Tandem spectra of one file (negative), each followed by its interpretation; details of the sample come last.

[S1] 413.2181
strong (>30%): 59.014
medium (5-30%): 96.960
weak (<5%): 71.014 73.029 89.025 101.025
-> Ion C21H33O8-, likely [M-H]- of C21H34O8; structure open. Estimated probability 0.97. Energy setting: 27.5.
Ranked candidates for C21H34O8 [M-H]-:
  CC(=O)OC1C(OC(C)CCC2C(C)=CC(=O)CC2(C)C)OC(CO)C(O)C1O (in silico): 10%
  not listed: 90%
Peak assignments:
  71.014 = C3H3O2-
  59.014 = C2H3O2-

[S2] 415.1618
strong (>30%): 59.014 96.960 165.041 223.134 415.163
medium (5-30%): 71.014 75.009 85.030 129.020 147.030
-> Ion C19H27O10-, likely [M-H]- of C19H28O10; structure open. Estimated probability 0.91. Energy setting: 27.5.
Peak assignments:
  415.163 = C19H27O10- precursor
  223.134 = C13H19O3-
  165.041 = C5H9O6-
  147.030 = C5H7O5-
  129.020 = C5H5O4-
  85.030 = C4H5O2-
  75.009 = C2H3O3-
  71.014 = C3H3O2-
  59.014 = C2H3O2-

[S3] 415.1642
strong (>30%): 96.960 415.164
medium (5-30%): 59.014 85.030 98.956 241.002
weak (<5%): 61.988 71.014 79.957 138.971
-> Ion C16H31O10S-, likely [M-H]- of C16H32O10S; structure open. Estimated probability 0.96. Energy setting: 27.5.
Peak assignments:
  415.164 = C16H31O10S- precursor
  241.002 = C6H9O8S-
  138.971 = C2H3O5S-
  96.960 = HO4S-
  85.030 = C4H5O2-
  71.014 = C3H3O2-
  59.014 = C2H3O2-

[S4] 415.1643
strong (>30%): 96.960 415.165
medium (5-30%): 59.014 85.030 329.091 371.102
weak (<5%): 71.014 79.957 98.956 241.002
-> Ion C16H31O10S-, likely [M-H]- of C16H32O10S; structure open. Estimated probability 0.95. Energy setting: 27.5.
Peak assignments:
  415.165 = C16H31O10S- precursor
  371.102 = C13H23O10S-
  329.091 = C11H21O9S-
  241.002 = C6H9O8S-
  96.960 = HO4S-
  85.030 = C4H5O2-
  59.014 = C2H3O2-

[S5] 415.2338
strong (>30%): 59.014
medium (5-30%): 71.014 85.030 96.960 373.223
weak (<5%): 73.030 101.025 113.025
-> Ion C21H35O8-, likely [M-H]- of C21H36O8; structure open. Estimated probability 0.94. Energy setting: 27.5.
Peak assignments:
  373.223 = C19H33O7-
  101.025 = C4H5O3-
  85.030 = C4H5O2-
  71.014 = C3H3O2-
  59.014 = C2H3O2-

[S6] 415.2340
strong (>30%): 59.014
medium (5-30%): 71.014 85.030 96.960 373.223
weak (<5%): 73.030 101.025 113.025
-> Ion C21H35O8-, likely [M-H]- of C21H36O8; structure open. Estimated probability 0.95. Energy setting: 27.5.
Peak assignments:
  373.223 = C19H33O7-
  101.025 = C4H5O3-
  85.030 = C4H5O2-
  71.014 = C3H3O2-
  59.014 = C2H3O2-

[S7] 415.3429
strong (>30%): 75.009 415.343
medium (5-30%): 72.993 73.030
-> Ion C24H47O5-, likely [M-H]- of C24H48O5; structure open. Estimated probability 0.95. Energy setting: 27.5.
Ranked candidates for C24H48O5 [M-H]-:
  CCCCCCCCCCCCCCCCCCCC(O)CC(O)C(O)C(=O)O (in silico): 9%
  CCCCCCCCCCCCCCCCCCCCC(O)C(O)C(O)C(=O)O (in silico): 4%
  O=C(O)C(O)C(O)CCCCCCCCCCCCCCCCCCCCCO (in silico): 4%
  not listed: 83%
Peak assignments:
  415.343 = C24H47O5- precursor
  75.009 = C2H3O3-
  73.030 = C3H5O2-
  72.993 = C2HO3-

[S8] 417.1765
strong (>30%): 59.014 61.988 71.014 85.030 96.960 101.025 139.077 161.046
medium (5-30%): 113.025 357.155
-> Ion formula C19H29O10-; adduct and structure open. Estimated probability 1.00. Energy setting: 27.5.
Peak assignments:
  357.155 = C17H25O8-
  161.046 = C6H9O5-
  139.077 = C8H11O2-
  113.025 = C5H5O3-
  101.025 = C4H5O3-
  85.030 = C4H5O2-
  71.014 = C3H3O2-
  59.014 = C2H3O2-

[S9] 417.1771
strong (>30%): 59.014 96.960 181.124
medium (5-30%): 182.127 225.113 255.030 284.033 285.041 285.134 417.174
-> Not annotated. Energy setting: 27.5.

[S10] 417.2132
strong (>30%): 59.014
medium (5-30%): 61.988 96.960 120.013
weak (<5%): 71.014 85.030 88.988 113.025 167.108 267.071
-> Unknown. Energy setting: 27.5.

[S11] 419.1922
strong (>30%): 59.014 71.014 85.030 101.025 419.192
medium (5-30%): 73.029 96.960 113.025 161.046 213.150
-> Ion formula C19H31O10-; adduct and structure open. Estimated probability 1.00. Energy setting: 27.5.
Peak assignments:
  419.192 = C19H31O10- precursor
  213.150 = C12H21O3-
  161.046 = C6H9O5-
  113.025 = C5H5O3-
  101.025 = C4H5O3-
  85.030 = C4H5O2-
  73.029 = C3H5O2-
  71.014 = C3H3O2-
  59.014 = C2H3O2-

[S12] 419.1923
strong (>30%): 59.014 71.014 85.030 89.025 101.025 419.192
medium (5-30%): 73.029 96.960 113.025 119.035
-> Ion C19H31O10-, likely [M-H]- of C19H32O10; structure open. Estimated probability 0.91. Energy setting: 27.5.
Peak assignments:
  419.192 = C19H31O10- precursor
  119.035 = C4H7O4-
  113.025 = C5H5O3-
  101.025 = C4H5O3-
  89.025 = C3H5O3-
  85.030 = C4H5O2-
  73.029 = C3H5O2-
  71.014 = C3H3O2-
  59.014 = C2H3O2-

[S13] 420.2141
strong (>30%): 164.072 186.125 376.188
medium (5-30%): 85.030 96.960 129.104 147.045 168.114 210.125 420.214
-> Ion C21H30N3O6-, likely [M-H]- of C21H31N3O6; structure open. Estimated probability 1.00. Energy setting: 27.5.
Ranked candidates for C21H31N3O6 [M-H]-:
  CC(=O)NC(C(=O)NC(CC(C)C)C(=O)NC(Cc1ccccc1)C(=O)O)C(C)O (in silico): 11%
  CCC(C)C(NC(=O)C(NC(C)=O)C(C)O)C(=O)NC(Cc1ccccc1)C(=O)O (in silico): 5%
  not listed: 84%
Peak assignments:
  420.214 = C21H30N3O6- precursor
  376.188 = C19H26N3O5-
  210.125 = C10H16N3O2-
  186.125 = C8H16N3O2-
  168.114 = C8H14N3O-
  164.072 = C9H10NO2-
  147.045 = C9H7O2-
  129.104 = C6H13N2O-
  85.030 = C4H5O2-

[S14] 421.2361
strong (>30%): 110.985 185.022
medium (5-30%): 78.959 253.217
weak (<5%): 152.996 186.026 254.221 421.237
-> Ion C20H38O7P-, likely [M-H]- of C20H39O7P; structure open. Estimated probability 0.93. Energy setting: 27.5.
Ranked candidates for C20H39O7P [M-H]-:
  CCCCCCC=CCCCCCCCC(=O)OCC(O)COP(=O)(O)OC (in silico): 17%
  not listed: 83%
Peak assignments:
  421.237 = C20H38O7P- precursor
  253.217 = C16H29O2-
  185.022 = C4H10O6P-
  152.996 = C3H6O5P-
  110.985 = CH4O4P-
  78.959 = O3P-

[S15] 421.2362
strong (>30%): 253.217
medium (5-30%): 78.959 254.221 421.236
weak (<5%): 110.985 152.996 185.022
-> Ion C20H38O7P-, likely [M-H]- of C20H39O7P; structure open. Estimated probability 0.97. Energy setting: 27.5.
Ranked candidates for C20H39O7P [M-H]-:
  CCCCCCC=CCCCCCCCC(=O)OCC(O)COP(=O)(O)OC (in silico): 17%
  CCCCCCC=CCCCCCCCC(=O)OC(CO)COP(=O)(O)OC (in silico): 4%
  not listed: 79%
Peak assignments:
  421.236 = C20H38O7P- precursor
  253.217 = C16H29O2-
  78.959 = O3P-

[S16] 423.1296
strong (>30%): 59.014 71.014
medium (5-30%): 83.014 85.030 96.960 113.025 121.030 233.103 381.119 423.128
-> Ion C20H23O10-, likely [M-H]- of C20H24O10; structure open. Estimated probability 0.90. Energy setting: 27.5.
Peak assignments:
  423.128 = C20H23O10- precursor
  381.119 = C18H21O9-
  233.103 = C10H17O6-
  121.030 = C7H5O2-
  113.025 = C5H5O3-
  85.030 = C4H5O2-
  83.014 = C4H3O2-
  71.014 = C3H3O2-
  59.014 = C2H3O2-

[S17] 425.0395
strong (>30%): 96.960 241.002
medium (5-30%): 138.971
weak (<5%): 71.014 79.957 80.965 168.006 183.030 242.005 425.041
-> Ion C14H17O13S-, likely [M-H]- of C14H18O13S; structure open. Estimated probability 0.95. Energy setting: 27.5.
Peak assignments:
  425.041 = C14H17O13S- precursor
  241.002 = C6H9O8S-
  183.030 = C8H7O5-
  138.971 = C2H3O5S-
  96.960 = HO4S-

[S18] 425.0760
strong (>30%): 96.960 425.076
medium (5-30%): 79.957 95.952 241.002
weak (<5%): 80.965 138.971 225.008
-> Ion C15H21O12S-, likely [M-H]- of C15H22O12S; structure open. Estimated probability 0.99. Energy setting: 27.5.
Ranked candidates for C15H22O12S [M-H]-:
  COc1cc(OC2OC(COS(=O)(=O)O)C(O)C(O)C2O)cc(OC)c1OC: 31%
  not listed: 69%
Peak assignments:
  425.076 = C15H21O12S- precursor
  241.002 = C6H9O8S-
  138.971 = C2H3O5S-
  96.960 = HO4S-

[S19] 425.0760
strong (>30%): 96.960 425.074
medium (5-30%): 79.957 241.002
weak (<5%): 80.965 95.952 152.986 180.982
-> Ion C15H21O12S-, likely [M-H]- of C15H22O12S; structure open. Likely class: Organooxygen compounds. Estimated probability 0.99. Energy setting: 27.5.
Ranked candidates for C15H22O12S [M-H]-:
  COc1cc(OC2OC(COS(=O)(=O)O)C(O)C(O)C2O)cc(OC)c1OC: 31%
  not listed: 69%
Peak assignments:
  425.074 = C15H21O12S- precursor
  241.002 = C6H9O8S-
  152.986 = C3H5O5S-
  96.960 = HO4S-

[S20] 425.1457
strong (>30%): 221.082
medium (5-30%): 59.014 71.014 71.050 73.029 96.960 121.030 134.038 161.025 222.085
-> Ion C20H25O10-, likely [M-H]- of C20H26O10; structure open. Estimated probability 0.97. Energy setting: 27.5.
Peak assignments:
  221.082 = C12H13O4-
  161.025 = C9H5O3-
  134.038 = C8H6O2-•
  121.030 = C7H5O2-
  73.029 = C3H5O2-
  71.050 = C4H7O-
  71.014 = C3H3O2-
  59.014 = C2H3O2-

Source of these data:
Species named by the depositors: Pithecellobium dulce
Instrument: Q Exactive
Project: Reference metabolome of Pithecellobium dulce, several tissues, redundant spectra removed
